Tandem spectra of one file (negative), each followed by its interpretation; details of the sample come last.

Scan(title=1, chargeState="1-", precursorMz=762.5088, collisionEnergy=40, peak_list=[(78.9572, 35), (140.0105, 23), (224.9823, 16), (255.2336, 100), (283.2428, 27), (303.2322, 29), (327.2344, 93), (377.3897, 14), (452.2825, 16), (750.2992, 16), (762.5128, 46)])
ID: Fragments are those of a phosphatidylethanolamine. Mass fits PE 16:0_22:6, C43H74NO8P, as [M-H]-. Retention time: 398 s.
Annotated peaks: 140.0105: C6H4O4-•; 255.2336: C16H31O2-; 283.2428: C21H31-; 303.2322: C20H31O2-; 762.5128: C43H73NO8P- precursor

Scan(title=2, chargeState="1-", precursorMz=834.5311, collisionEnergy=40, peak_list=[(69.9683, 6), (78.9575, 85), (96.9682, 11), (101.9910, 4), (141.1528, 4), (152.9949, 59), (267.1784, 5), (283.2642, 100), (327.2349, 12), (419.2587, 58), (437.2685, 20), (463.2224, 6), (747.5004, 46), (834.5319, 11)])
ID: Composition C46H77NO10P-; not identified further. Retention time: 395 s.
Annotated peaks: 152.9949: C3H6O5P-; 283.2642: C18H35O2-; 419.2587: C28H35O3-; 437.2685: C28H37O4-; 834.5319: C46H77NO10P- precursor

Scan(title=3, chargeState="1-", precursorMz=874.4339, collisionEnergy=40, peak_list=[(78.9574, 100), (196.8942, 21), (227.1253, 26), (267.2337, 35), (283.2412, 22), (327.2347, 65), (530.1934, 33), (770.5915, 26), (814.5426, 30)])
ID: Unassigned. Retention time: 379 s.

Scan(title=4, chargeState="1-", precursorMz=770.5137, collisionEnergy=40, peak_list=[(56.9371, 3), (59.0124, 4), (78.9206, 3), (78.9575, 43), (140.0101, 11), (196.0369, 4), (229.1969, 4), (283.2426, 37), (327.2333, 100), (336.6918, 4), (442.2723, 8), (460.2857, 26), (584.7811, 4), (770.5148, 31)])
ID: C45H73NO7P-; most likely C45H74NO7P as [M-H]-. No structure assigned. Retention time: 398 s.
Annotated peaks: 196.0369: C5H11NO5P-; 283.2426: C21H31-; 327.2333: C22H31O2-; 442.2723: C23H41NO5P-; 460.2857: C30H38NO3-; 770.5148: C45H73NO7P- precursor

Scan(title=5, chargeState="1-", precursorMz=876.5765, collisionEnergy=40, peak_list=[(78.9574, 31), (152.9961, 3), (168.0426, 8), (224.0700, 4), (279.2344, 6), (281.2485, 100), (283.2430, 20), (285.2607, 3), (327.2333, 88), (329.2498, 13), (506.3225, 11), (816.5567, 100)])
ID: Level 3: PC 18:1_22:6 | C48H82NO8P | [M+HCOO]-. Chain lengths come from the fragments; sn-positions and double-bond positions are open. Retention time: 389 s.
Annotated peaks: 168.0426: C4H11NO4P-; 281.2485: C18H33O2-; 283.2430: C21H31-; 327.2333: C22H31O2-

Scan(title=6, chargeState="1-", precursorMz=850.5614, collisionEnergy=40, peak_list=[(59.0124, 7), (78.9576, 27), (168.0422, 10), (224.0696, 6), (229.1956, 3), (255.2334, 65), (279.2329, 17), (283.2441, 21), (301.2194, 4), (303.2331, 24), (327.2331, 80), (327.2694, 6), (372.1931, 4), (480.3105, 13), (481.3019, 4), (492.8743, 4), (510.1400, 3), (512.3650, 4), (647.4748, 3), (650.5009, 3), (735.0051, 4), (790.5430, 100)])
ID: phosphatidylcholine; PC 16:0_22:6; C46H80NO8P; [M+HCOO]-. Chain lengths come from the fragments; sn-positions and double-bond positions are open. Retention time: 369 s.
Annotated peaks: 168.0422: C4H11NO4P-; 224.0696: C7H15NO5P-; 255.2334: C16H31O2-; 279.2329: C18H31O2-; 303.2331: C20H31O2-; 327.2331: C22H31O2-; 327.2694: C23H35O-

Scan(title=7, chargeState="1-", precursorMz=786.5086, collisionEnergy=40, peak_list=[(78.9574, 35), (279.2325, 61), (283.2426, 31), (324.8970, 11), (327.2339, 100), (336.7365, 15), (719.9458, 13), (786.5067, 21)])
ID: C45H73NO8P-; most likely C45H74NO8P as [M-H]-. No structure assigned. Retention time: 381 s.
Annotated peaks: 279.2325: C18H31O2-; 283.2426: C21H31-; 786.5067: C45H73NO8P- precursor

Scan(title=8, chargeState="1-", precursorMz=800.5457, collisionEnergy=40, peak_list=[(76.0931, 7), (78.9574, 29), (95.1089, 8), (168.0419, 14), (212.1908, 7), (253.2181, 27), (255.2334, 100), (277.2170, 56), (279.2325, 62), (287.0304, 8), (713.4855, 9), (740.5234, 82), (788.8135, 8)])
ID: [M+HCOO]- of PC 34:3, C42H78NO8P (rule-based lipid annotation). Retention time: 367 s.
Annotated peaks: 168.0419: C4H11NO4P-; 255.2334: C16H31O2-; 277.2170: C18H29O2-; 279.2325: C18H31O2-; 740.5234: C41H75NO8P- (loss of C2H4O2)

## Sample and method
Organism: Mus musculus
Instrument: Thermo Q Exactive Plus Orbitrap
This injection: material: heart; genotype: Fgf21 floxed control (wild type); treatment: sham surgery (control); time: 3 days post-surgery; method: negative ion mode, reversed phase C18; sample source: Heart
Study: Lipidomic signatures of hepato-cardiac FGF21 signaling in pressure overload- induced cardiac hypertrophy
